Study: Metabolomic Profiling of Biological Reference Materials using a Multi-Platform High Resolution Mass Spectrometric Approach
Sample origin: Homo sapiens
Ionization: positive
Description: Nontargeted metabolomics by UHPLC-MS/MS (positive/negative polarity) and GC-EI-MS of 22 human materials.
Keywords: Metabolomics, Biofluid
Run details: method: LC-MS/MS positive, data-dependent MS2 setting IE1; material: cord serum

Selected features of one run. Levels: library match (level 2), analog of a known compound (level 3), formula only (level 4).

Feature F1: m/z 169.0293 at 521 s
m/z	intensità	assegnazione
169.0292	25	C5H11Cl2N2+ precursor
152.0027	5	C5H8Cl2N+
133.0530	3
123.0804	3
118.0418	71	C5H9ClN+
116.0262	6
104.0261	15	C4H7ClN+
99.0917	100	C5H11N2+
98.0838	20
97.0760	4
90.0105	4	C3H5ClN+
84.0808	27	C5H10N+
82.0651	41	C5H8N+
81.0573	6
80.0494	12
70.0652	44	C4H8N+
69.0574	4
69.0449	4
68.0496	10	C4H6N+
56.0498	12	C3H6N+
Annotation: The ion is C5H11Cl2N2+. Possibly formed in the source.

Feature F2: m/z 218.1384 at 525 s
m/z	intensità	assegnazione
201.1128	7	C10H17O4+
200.1279	100	C10H18NO3+
182.1181	32	C10H16NO2+
92.0806	6
86.0964	23	C5H12N+
85.9896	5
64.0446	5
62.0602	10	C2H8NO+
Annotation: The ion is C10H20NO4+.

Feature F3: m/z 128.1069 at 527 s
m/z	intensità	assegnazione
128.1070	100	C7H14NO+ precursor
111.0804	40	C7H11O+
110.0966	3
110.0600	3
100.0757	5	C5H10NO+
86.0964	25	C5H12N+
86.0601	6	C4H8NO+
85.1012	13	C6H13+
83.0855	95	C6H11+
82.0651	22	C5H8N+
69.0700	48	C5H9+
63.9952	5
57.0702	4
55.9347	8
55.0546	27	C4H7+
55.0182	10	C3H3O+
Annotation: The ion is C7H14NO+.

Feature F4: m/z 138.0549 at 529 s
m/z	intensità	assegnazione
138.0550	79	C7H8NO2+ precursor
128.9507	6
120.0444	5	C7H6NO+
110.0601	7	C6H8NO+
95.0491	27	C6H7O+
92.0495	4	C6H6N+
67.0544	100	C5H7+
65.0388	11	C5H5+
55.9347	5
Annotation: The ion is C7H8NO2+.

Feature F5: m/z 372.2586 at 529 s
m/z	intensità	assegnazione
372.2588	14	C16H38NO8+ precursor
327.2011	92	C14H31O8+
283.1740	6	C12H27O7+
239.1488	6	C10H23O6+
221.1384	6
177.1121	30	C8H17O4+
133.0859	100	C6H13O3+
89.0597	86	C4H9O2+
Annotation: Ion C16H38NO8+, likely [M+NH4]+ of C16H34O8; structure open. Class: Organooxygen compounds.
Ranked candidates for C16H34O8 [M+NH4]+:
- CCOCCOCCOCCOCCOCCOCCOCCO 20%
- other 80%

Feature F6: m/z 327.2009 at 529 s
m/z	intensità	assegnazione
327.2011	8	C14H31O8+ precursor
177.1120	13	C8H17O4+
133.0859	65	C6H13O3+
89.0597	100	C4H9O2+
87.0439	3
Annotation: The ion is C14H31O8+.

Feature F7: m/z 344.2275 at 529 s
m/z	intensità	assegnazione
327.2012	57	C14H31O8+
283.1743	5	C12H27O7+
239.1485	6	C10H23O6+
221.1385	4
177.1121	30	C8H17O4+
133.0860	90	C6H13O3+
89.0597	100	C4H9O2+
Annotation: heptaethylene glycol, OCCOCCOCCOCCOCCOCCOCCO; C14H30O8, [M+NH4]+. No standard was run.
Ranked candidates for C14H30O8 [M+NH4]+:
- heptaethylene glycol, OCCOCCOCCOCCOCCOCCOCCO 96%
- other 4%

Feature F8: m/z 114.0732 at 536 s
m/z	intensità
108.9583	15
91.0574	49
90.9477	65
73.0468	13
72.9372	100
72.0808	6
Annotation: No annotation.

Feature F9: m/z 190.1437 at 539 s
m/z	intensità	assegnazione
190.1438	37	C9H20NO3+ precursor
172.1331	59	C9H18NO2+
167.0552	4
155.1065	6	C9H15O2+
154.1231	11	C9H16NO+
149.0232	5
144.1019	40	C7H14NO2+
137.0961	12	C9H13O+
130.1227	100	C7H16NO+
126.1275	10	C8H16N+
119.0853	5	C9H11+
112.1120	56	C7H14N+
109.1010	6	C8H13+
95.0855	26	C7H11+
93.0699	4
88.0393	28	C3H6NO2+
72.0808	20	C4H10N+
Annotation: Ion C9H20NO3+, likely [M+H]+ of C9H19NO3; structure open.
Ranked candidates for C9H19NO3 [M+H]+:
- CCCCCC(O)C(N)CC(=O)O (in silico) 19%
- CCCCC(O)CC(N)CC(=O)O (in silico) 3%
- other 78%

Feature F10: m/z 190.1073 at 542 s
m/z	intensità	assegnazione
172.1331	9
144.1020	100	C7H14NO2+
137.0963	4
130.1227	13
118.0862	8	C5H12NO2+
112.1121	10	C7H14N+
95.0856	6	C7H11+
88.0393	6	C3H6NO2+
72.0808	57	C4H10N+
Annotation: The ion is C8H16NO4+.

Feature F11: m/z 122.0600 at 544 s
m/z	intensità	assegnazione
122.0601	100	C7H8NO+ precursor
116.9665	4
105.0335	83	C7H5O+
98.9413	3
97.0077	10
95.0603	4
95.0492	6	C6H7O+
88.0227	3
80.9310	4
79.0542	56	C6H7+
79.0181	3
62.9292	6
53.0388	3
Annotation: The ion is C7H8NO+.

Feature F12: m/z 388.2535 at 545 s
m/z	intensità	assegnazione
371.2271	32	C16H35O9+
327.2011	4
283.1761	3
221.1375	4
177.1121	28	C8H17O4+
133.0859	80	C6H13O3+
89.0597	100	C4H9O2+
87.0440	3
Annotation: Octaethylene glycol, OCCOCCOCCOCCOCCOCCOCCOCCO; C16H34O9, [M+NH4]+. No standard was run. Class: Organooxygen compounds.
Ranked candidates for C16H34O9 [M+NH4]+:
- Octaethylene glycol, OCCOCCOCCOCCOCCOCCOCCOCCO 91%
- other 9%

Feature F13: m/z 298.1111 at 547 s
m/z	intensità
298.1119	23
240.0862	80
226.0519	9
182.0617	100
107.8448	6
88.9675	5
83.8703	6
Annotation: No annotation.

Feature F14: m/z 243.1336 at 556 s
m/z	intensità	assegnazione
243.1362	12	C11H19N2O4+ precursor
197.1284	100	C10H17N2O2+
169.1334	3
132.1019	47	C6H14NO2+
129.0658	28	C5H9N2O2+
86.0964	57	C5H12N+
84.0444	40	C4H6NO+
69.0699	3
Annotation: Ion C11H19N2O4+, likely [M+H]+ of C11H18N2O4; structure open. Class: Carboxylic acids and derivatives.
Ranked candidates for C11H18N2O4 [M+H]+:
- 3-(5-butan-2-yl-3,6-dioxopiperazin-2-yl)propanoic acid, CCC(C)C1NC(=O)C(CCC(=O)O)NC1=O 6%
- PyroglutamylIsoleucine, CCC(C)C(NC(=O)C1CCC(=O)N1)C(=O)O 6%
- Pyroglutamylleucine, CC(C)CC(NC(=O)C1CCC(=O)N1)C(=O)O 5%
- other 83%

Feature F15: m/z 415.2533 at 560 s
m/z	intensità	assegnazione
177.1121	16	C8H17O4+
133.0859	69	C6H13O3+
89.0596	100	C4H9O2+
87.0441	5	C4H7O2+
Annotation: Tentative: Nonaethylene glycol (C18H38O10, [M+H]+), C(COCCOCCOCCOCCOCCO)OCCOCCOCCO, or a close isomer.

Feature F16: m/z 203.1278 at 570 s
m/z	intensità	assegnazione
203.1247	17
143.1062	5	C8H15O2+
142.1327	4
142.1226	33
125.0963	9	C8H13O+
114.1278	19
107.0857	3
103.0754	18	C5H11O2+
101.0598	9	C5H9O2+
99.0802	8	C6H11O+
89.0345	15
87.0551	17
85.0647	100	C5H9O+
85.0397	6
73.0648	66	C4H9O+
71.0856	10	C5H11+
61.0399	20
60.0445	3
59.0493	4
55.0545	6	C4H7+
Annotation: The ion is C10H19O4+.

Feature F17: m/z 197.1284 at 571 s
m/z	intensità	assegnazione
197.1291	29	C10H17N2O2+ precursor
155.9738	3
152.1069	6	C9H14NO+
141.0656	12	C6H9N2O2+
129.0658	20	C5H9N2O2+
113.0708	5	C5H9N2O+
96.0446	3
86.0964	100	C5H12N+
84.0444	76	C4H6NO+
69.0699	7	C5H9+
Annotation: The ion is C10H17N2O2+. Possibly formed in the source.

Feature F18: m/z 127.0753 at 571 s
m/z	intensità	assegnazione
127.0752	51	C7H11O2+ precursor
110.0236	5
109.0647	100	C7H9O+
109.0284	5
99.0440	7	C5H7O2+
81.0699	85	C6H9+
81.0335	4	C5H5O+
79.0543	11	C6H7+
71.0492	8	C4H7O+
55.0182	5	C3H3O+
53.9394	4
53.0390	4	C4H5+
Annotation: Ion C7H11O2+, likely [M+H]+ of C7H10O2; structure open.
Ranked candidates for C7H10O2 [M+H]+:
- CC1CC(C)C(=O)C1=O 16%
- 1-Cyclohexene-1-carboxylic acid, O=C(O)C1=CCCCC1 11%
- 3,4-Dimethyl-1,2-cyclopentanedione, CC1CC(=O)C(=O)C1C 5%
- 3-Methyl-1,2-cyclohexanedione, CC1CCCC(=O)C1=O 5%
- 3,3-dimethylcyclopentane-1,2-dione, CC1(C)CCC(=O)C1=O 3%
- other 60%

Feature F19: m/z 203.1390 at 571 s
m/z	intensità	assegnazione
203.1400	36	C9H19N2O3+ precursor
171.0553	4
143.1064	4	C8H15O2+
142.1224	20	C8H16NO+
119.0702	4	C5H11O3+
114.1277	8	C7H16N+
107.0859	4
103.0752	21	C5H11O2+
101.0598	5	C5H9O2+
99.0805	4	C6H11O+
89.0345	13	C2H5N2O2+
87.0552	8	C3H7N2O+
85.0647	100	C5H9O+
85.0396	4
73.0648	80	C4H9O+
71.0856	6	C5H11+
61.0399	11
60.0445	3
59.0493	5	C3H7O+
55.0546	6	C4H7+
Annotation: The ion is C9H19N2O3+.

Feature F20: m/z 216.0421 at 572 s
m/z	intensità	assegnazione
216.0409	10	C9H11ClNO3+ precursor
199.0157	28	C9H8ClO3+
198.0318	4
181.0052	10	C9H6ClO2+
170.0366	100	C8H9ClNO+
157.0052	16	C7H6ClO2+
153.0103	4	C8H6ClO+
Annotation: [M+H]+, C9H10ClNO3, NC(Cc1ccc(O)c(Cl)c1)C(=O)O, 3-Chlorotyrosine [level 2]

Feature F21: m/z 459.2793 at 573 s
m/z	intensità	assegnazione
177.1121	15	C8H17O4+
133.0859	65	C6H13O3+
89.0597	100	C4H9O2+
87.0441	7	C4H7O2+
Annotation: decaethylene glycol, OCCOCCOCCOCCOCCOCCOCCOCCOCCOCCO; C20H42O11, [M+H]+. No standard was run.
Ranked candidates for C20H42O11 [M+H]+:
- decaethylene glycol, OCCOCCOCCOCCOCCOCCOCCOCCOCCOCCO 92%
- other 8%

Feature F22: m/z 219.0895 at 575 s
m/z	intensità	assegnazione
219.0896	7	C9H16ClN2O2+ precursor
177.0789	100	C7H14ClN2O+
159.0683	10	C7H12ClN2+
158.1183	5	C8H16NO2+
141.1025	3
126.0913	80	C7H12NO+
101.0596	6	C5H9O2+
98.0599	3
73.0649	10	C4H9O+
60.0447	4
56.0499	10	C3H6N+
Annotation: Ion C9H16ClN2O2+, likely [M+H]+ of C9H15ClN2O2; structure open.

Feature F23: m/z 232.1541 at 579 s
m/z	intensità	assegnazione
232.1530	14	C11H22NO4+ precursor
214.1435	100	C11H20NO3+
196.1331	20	C11H18NO2+
186.1487	18	C10H20NO2+
174.1278	14
74.0601	7	C3H8NO+
62.0603	10	C2H8NO+
51.0557	5
Annotation: The ion is C11H22NO4+.

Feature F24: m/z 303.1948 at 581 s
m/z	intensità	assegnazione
303.1953	100	C19H27O3+ precursor
291.9496	5
285.1851	31	C19H25O2+
267.1749	11	C19H23O+
257.1912	6
241.1570	6
239.1792	12	C18H23+
223.1452	5
215.8902	5
213.1643	6	C16H21+
211.9232	5
Annotation: The ion is C19H27O3+.
Ranked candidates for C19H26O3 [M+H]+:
- 11-Ketotestosterone, CC12CCC(=O)C=C1CCC1C2C(=O)CC2(C)C(O)CCC12 14%
- 4-Androsten-11beta-ol-3,17-dione, CC12CC(O)C3C(CCC4=CC(=O)CCC43C)C1CCC2=O 6%
- CCC12CCC3C4CCC(=O)C=C4CCC3C1C(O)CC2=O 4%
- other 76%

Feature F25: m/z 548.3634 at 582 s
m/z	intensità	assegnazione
548.3636	17	C24H54NO12+ precursor
503.3061	19	C22H47O12+
221.1384	7	C10H21O5+
177.1121	30	C8H17O4+
133.0859	94	C6H13O3+
131.0703	5	C6H11O3+
89.0596	100	C4H9O2+
87.0441	7	C4H7O2+
Annotation: Ion C24H54NO12+, likely [M+NH4]+ of C24H50O12; structure open. Class: Organooxygen compounds.
Ranked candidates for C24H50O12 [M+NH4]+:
- CCOCCOCCOCCOCCOCCOCCOCCOCCOCCOCCOCCO (in silico) 13%
- other 87%
